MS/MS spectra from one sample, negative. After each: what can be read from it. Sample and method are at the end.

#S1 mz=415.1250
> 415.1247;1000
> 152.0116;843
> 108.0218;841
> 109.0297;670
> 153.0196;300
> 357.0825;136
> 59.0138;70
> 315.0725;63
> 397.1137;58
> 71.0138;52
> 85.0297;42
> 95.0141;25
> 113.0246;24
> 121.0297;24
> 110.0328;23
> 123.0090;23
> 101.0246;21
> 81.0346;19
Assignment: Ion C18H23O11-, likely [M-H]- of C18H24O11; structure open. (p = 1.00). Collision energy 27.5.
Peak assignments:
- 59.0138 C2H3O2-
- 71.0138 C3H3O2-
- 85.0297 C4H5O2-
- 108.0218 C6H4O2-•
- 109.0297 C6H5O2-
- 152.0116 C7H4O4-•
- 153.0196 C7H5O4-
- 315.0725 C13H15O9-
- 357.0825 C15H17O10-
- 397.1137 C18H21O10-
- 415.1247 C18H23O11- (precursor)

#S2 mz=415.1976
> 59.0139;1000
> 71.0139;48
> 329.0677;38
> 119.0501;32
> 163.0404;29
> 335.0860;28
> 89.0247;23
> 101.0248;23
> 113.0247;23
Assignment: The ion is C20H31O9-. (p = 1.00). Collision energy 27.5.
Peak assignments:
- 59.0139 C2H3O2-
- 71.0139 C3H3O2-

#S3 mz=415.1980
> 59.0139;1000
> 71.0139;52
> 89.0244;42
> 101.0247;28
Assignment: The ion is C20H31O9-. (p = 1.00). Collision energy 27.5.
Peak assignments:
- 59.0139 C2H3O2-
- 71.0139 C3H3O2-
- 89.0244 C3H5O3-

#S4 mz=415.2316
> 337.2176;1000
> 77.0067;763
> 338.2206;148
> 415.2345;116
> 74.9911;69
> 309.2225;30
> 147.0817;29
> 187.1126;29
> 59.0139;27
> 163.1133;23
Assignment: The ion is C25H35O3S-. (p = 0.92). Collision energy 27.5.
Peak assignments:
- 74.9911 C2H3OS-
- 77.0067 C2H5OS-
- 337.2176 C23H29O2-
- 415.2345 C25H35O3S- (precursor)

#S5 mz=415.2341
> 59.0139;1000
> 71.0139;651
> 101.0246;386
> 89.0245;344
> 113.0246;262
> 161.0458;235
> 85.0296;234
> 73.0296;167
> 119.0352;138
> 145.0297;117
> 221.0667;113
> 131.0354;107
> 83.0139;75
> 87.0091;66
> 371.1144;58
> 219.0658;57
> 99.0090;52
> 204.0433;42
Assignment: The ion is C21H35O8-. Class: Prenol lipids. (p = 1.00). Collision energy 27.5.
Peak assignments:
- 59.0139 C2H3O2-
- 71.0139 C3H3O2-
- 73.0296 C3H5O2-
- 83.0139 C4H3O2-
- 85.0296 C4H5O2-
- 87.0091 C3H3O3-
- 89.0245 C3H5O3-
- 99.0090 C4H3O3-
- 101.0246 C4H5O3-
- 113.0246 C5H5O3-
- 119.0352 C4H7O4-
- 131.0354 C5H7O4-
- 145.0297 C9H5O2-
- 161.0458 C6H9O5-
- 219.0658 C12H11O4-
- 221.0667 C8H13O7-

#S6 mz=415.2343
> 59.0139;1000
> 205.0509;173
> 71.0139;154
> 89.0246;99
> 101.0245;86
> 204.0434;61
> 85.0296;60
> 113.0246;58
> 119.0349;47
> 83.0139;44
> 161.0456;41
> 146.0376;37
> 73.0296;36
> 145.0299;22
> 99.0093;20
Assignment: Ion C21H35O8-, likely [M-H]- of C21H36O8; structure open. (p = 0.92). Collision energy 27.5.
Peak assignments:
- 59.0139 C2H3O2-
- 71.0139 C3H3O2-
- 83.0139 C4H3O2-
- 85.0296 C4H5O2-
- 89.0246 C3H5O3-
- 101.0245 C4H5O3-
- 113.0246 C5H5O3-
- 119.0349 C4H7O4-
- 161.0456 C6H9O5-
- 205.0509 C11H9O4-

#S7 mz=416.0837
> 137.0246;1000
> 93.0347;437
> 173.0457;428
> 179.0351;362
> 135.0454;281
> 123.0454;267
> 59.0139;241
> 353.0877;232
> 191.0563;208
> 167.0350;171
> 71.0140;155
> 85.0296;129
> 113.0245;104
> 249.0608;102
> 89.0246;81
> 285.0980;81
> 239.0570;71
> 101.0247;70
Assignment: Ion C16H18NO12-, likely [M-H]- of C16H19NO12; structure open. (p = 0.89). Collision energy 27.5.
Peak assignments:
- 59.0139 C2H3O2-
- 71.0140 C3H3O2-
- 85.0296 C4H5O2-
- 89.0246 C3H5O3-
- 93.0347 C6H5O-
- 101.0247 C4H5O3-
- 113.0245 C5H5O3-
- 123.0454 C7H7O2-
- 135.0454 C8H7O2-
- 137.0246 C7H5O3-
- 167.0350 C8H7O4-
- 173.0457 C7H9O5-
- 179.0351 C9H7O4-
- 191.0563 C7H11O6-
- 239.0570 C11H11O6-
- 285.0980 C13H17O7-

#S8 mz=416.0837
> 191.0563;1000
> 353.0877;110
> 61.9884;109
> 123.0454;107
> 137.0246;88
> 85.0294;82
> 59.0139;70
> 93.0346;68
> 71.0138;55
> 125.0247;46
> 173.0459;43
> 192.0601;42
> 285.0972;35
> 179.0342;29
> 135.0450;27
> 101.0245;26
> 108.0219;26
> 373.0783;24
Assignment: Best ion formula, uncertain: C16H18NO12-. (p = 0.78). Collision energy 27.5.
Peak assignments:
- 59.0139 C2H3O2-
- 71.0138 C3H3O2-
- 85.0294 C4H5O2-
- 93.0346 C6H5O-
- 123.0454 C7H7O2-
- 125.0247 C6H5O3-
- 137.0246 C7H5O3-
- 173.0459 C7H9O5-
- 191.0563 C7H11O6-

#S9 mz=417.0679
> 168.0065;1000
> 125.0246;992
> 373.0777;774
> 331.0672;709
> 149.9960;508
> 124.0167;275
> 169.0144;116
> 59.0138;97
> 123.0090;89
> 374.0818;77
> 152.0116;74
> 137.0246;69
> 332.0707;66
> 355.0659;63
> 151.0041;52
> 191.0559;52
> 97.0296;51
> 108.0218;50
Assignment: Ion C16H17O13-, likely [M-H]- of C16H18O13; structure open. (p = 0.99). Collision energy 27.5.
Peak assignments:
- 59.0138 C2H3O2-
- 97.0296 C5H5O2-
- 124.0167 C6H4O3-•
- 125.0246 C6H5O3-
- 137.0246 C7H5O3-
- 168.0065 C7H4O5-•
- 169.0144 C7H5O5-
- 191.0559 C7H11O6-
- 331.0672 C13H15O10-
- 373.0777 C15H17O11-

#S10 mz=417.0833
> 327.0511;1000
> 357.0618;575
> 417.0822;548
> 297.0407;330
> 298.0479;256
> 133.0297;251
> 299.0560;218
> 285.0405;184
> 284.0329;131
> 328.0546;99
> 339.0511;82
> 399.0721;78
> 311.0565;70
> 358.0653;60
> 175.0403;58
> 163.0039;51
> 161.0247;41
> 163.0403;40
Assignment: The ion is C20H17O10-. Class: Flavonoids. (p = 1.00). Collision energy 27.5.
Peak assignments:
- 133.0297 C8H5O2-
- 161.0247 C9H5O3-
- 163.0403 C9H7O3-
- 175.0403 C10H7O3-
- 284.0329 C15H8O6-•
- 285.0405 C15H9O6-
- 297.0407 C16H9O6-
- 298.0479 C16H10O6-•
- 299.0560 C16H11O6-
- 311.0565 C17H11O6-
- 327.0511 C17H11O7-
- 339.0511 C18H11O7-
- 357.0618 C18H13O8-
- 399.0721 C20H15O9-
- 417.0822 C20H17O10- (precursor)

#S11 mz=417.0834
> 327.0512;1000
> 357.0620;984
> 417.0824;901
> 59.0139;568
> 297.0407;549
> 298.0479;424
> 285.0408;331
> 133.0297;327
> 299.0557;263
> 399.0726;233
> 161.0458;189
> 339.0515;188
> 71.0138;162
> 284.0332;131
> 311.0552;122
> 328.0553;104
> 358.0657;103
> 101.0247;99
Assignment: The ion is C20H17O10-. Class: Flavonoids. (p = 1.00). Collision energy 27.5.
Peak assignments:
- 59.0139 C2H3O2-
- 71.0138 C3H3O2-
- 101.0247 C4H5O3-
- 133.0297 C8H5O2-
- 161.0458 C6H9O5-
- 284.0332 C15H8O6-•
- 285.0408 C15H9O6-
- 297.0407 C16H9O6-
- 299.0557 C16H11O6-
- 327.0512 C17H11O7-
- 339.0515 C18H11O7-
- 357.0620 C18H13O8-
- 399.0726 C20H15O9-
- 417.0824 C20H17O10- (precursor)

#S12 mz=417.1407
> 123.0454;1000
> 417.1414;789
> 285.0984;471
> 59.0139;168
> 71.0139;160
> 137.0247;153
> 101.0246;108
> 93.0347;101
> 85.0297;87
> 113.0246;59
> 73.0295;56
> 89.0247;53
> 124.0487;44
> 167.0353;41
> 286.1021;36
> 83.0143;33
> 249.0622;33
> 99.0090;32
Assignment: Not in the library, but it fragments like 4-(4-Hydroxyphenyl)-2-butanyl 6-O-[(4xi)-alpha-L-threo-pentofuranosyl]-beta-D-glucopyranoside (CC(CCc1ccc(O)cc1)OC1OC(COC2OC(CO)C(O)C2O)C(O)C(O)C1O) offset by -42.0470 = -C3H6. So [M-H]- of C18H26O11. The scaffold is a hypothesis. Collision energy 27.5.
Peak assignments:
- 59.0139 C2H3O2-
- 71.0139 C3H3O2-
- 73.0295 C3H5O2-
- 83.0143 C4H3O2-
- 85.0297 C4H5O2-
- 89.0247 C3H5O3-
- 99.0090 C4H3O3-
- 101.0246 C4H5O3-
- 113.0246 C5H5O3-
- 123.0454 C7H7O2-
- 285.0984 C13H17O7-
- 417.1414 C18H25O11- (precursor)

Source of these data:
Source given for the study: Phyllostachys edulis
Acquired on: Q Exactive
Dataset: Reference metabolome of Phyllostachys edulis, several tissues, redundant spectra removed
